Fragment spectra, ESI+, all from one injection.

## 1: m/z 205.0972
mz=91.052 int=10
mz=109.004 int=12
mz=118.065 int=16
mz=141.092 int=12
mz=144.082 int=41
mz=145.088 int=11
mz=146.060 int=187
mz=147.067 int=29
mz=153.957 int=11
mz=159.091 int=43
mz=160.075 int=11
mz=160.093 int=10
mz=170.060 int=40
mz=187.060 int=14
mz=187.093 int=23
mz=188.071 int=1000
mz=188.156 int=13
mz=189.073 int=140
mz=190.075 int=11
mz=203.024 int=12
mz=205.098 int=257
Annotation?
Composition C11H13N2O2+; not identified further. Class: Indoles and derivatives. Elutes at 1.1 min.
Assigned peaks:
  144.082 = C10H10N+
  146.060 = C9H8NO+
  159.091 = C10H11N2+
  170.060 = C11H8NO+
  188.071 = C11H10NO2+
  205.098 = C11H13N2O2+ (precursor)

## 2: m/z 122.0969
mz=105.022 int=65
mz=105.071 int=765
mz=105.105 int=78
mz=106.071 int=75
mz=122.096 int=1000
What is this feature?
Composition C8H12N+; not identified further. Elutes at 0.8 min.
Assigned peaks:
  105.071 = C8H9+
  122.096 = C8H12N+ (precursor)

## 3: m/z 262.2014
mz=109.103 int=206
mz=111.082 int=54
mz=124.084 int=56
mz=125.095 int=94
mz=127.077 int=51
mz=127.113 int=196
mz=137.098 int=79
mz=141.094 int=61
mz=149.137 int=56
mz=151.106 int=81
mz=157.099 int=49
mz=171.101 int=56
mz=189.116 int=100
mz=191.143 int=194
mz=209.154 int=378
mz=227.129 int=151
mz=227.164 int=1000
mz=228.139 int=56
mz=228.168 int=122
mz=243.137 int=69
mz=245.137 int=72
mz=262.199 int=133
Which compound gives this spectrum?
C13H28NO4+; most likely C13H24O4 as [M+NH4]+. No structure assigned. Elutes at 2.9 min.
Assigned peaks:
  109.103 = C8H13+
  111.082 = C7H11O+
  125.095 = C8H13O+
  127.077 = C7H11O2+
  127.113 = C8H15O+
  137.098 = C9H13O+
  191.143 = C13H19O+
  209.154 = C13H21O2+
  227.164 = C13H23O3+
  262.199 = C13H28NO4+ (precursor)

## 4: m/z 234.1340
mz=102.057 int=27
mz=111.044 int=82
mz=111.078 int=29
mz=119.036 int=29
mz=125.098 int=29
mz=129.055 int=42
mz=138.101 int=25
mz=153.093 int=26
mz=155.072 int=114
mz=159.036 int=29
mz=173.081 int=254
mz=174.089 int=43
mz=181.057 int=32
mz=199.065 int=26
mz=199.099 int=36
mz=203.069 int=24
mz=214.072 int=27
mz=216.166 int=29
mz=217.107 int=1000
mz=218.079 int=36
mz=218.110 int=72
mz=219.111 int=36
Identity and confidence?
Composition C10H20NO5+; not identified further. Elutes at 2.7 min.
Assigned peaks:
  111.044 = C6H7O2+
  129.055 = C6H9O3+
  173.081 = C8H13O4+
  217.107 = C10H17O5+

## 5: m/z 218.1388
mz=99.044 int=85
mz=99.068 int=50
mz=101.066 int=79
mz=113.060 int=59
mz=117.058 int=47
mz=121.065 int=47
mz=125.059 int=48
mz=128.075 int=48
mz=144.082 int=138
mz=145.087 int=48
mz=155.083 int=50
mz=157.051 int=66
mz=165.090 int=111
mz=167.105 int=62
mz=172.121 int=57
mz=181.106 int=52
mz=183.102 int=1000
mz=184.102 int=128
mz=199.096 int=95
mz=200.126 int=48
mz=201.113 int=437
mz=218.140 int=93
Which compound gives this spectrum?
Composition C10H20NO4+; not identified further. Elutes at 2.0 min.
Assigned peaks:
  99.044 = C5H7O2+
  113.060 = C6H9O2+
  121.065 = C8H9O+
  125.059 = C7H9O2+
  165.090 = C10H13O2+
  183.102 = C10H15O3+
  200.126 = C10H18NO3+
  201.113 = C10H17O4+
  218.140 = C10H20NO4+ (precursor)

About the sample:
Source: Homo sapiens
Mass spectrometer: maXis
Study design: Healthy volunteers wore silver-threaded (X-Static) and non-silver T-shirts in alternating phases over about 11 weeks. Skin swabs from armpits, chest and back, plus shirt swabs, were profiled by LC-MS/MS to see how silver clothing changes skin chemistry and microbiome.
Clinical group: healthy
Material: skin swab, upper back
Method: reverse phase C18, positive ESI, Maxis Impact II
Time: Week 10
Study: Lululemon clothes study
